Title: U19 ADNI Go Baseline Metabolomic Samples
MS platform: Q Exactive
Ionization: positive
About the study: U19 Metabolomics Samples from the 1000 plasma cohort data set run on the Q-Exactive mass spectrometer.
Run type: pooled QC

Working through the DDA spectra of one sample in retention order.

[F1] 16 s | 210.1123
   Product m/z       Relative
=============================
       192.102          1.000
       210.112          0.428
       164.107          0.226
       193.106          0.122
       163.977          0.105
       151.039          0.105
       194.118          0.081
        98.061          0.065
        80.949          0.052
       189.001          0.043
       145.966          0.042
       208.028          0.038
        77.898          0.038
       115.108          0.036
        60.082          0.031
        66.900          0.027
Ion C11H16NO3+, likely [M+H]+ of C11H15NO3; structure open. Estimated probability 0.95.
Ranked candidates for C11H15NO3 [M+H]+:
  C=CC1C(O)OC=C2C(=O)N(C)CCC21, p=0.12
  1-methyl-2-oxo-1-azaspiro[4.5]dec-6-ene-9-carboxylic acid, CN1C(=O)CCC12C=CCC(C(=O)O)C2, p=0.05
  other, p=0.83
Peak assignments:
  210.112 C11H16NO3+ (precursor)
  192.102 C11H14NO2+ (H2O lost)
  164.107 C10H14NO+ (CH2O2 lost)
  151.039 C8H7O3+ (C3H9N lost)
  98.061 C5H8NO+ (C6H8O2 lost)

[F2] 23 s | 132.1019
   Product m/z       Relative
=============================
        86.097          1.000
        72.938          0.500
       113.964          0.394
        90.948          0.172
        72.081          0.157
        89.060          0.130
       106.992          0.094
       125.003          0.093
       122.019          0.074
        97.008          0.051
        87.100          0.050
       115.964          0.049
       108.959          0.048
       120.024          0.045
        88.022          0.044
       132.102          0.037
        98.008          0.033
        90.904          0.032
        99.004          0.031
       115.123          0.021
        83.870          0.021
Ion C6H14NO2+, likely [M+H]+ of C6H13NO2; structure open. Likely class: Carboxylic acids and derivatives. Estimated probability 0.97.
Ranked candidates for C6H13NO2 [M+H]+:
  Leucine, CC(C)CC(N)C(=O)O, p=0.28
  Isoleucine, CCC(C)C(N)C(=O)O, p=0.12
  Norleucine, CCCCC(N)C(=O)O, p=0.05
  other, p=0.55
Peak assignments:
  132.102 C6H14NO2+ (precursor)
  89.060 C4H9O2+ (C2H5N lost)
  86.097 C5H12N+ (CH2O2 lost)
  72.081 C4H10N+ (C2H4O2 lost)

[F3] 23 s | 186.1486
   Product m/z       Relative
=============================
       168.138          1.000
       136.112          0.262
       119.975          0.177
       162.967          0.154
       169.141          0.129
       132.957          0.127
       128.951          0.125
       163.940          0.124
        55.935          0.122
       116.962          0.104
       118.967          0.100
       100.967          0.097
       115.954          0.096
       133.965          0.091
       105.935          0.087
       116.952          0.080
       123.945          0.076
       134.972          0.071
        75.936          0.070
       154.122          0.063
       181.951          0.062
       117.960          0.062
Ion formula C10H20NO2+; adduct and structure open. Estimated probability 0.99.
Peak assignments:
  168.138 C10H18NO+ (H2O lost)
  154.122 C9H16NO+ (CH4O lost)
  136.112 C9H14N+ (CH6O2 lost)
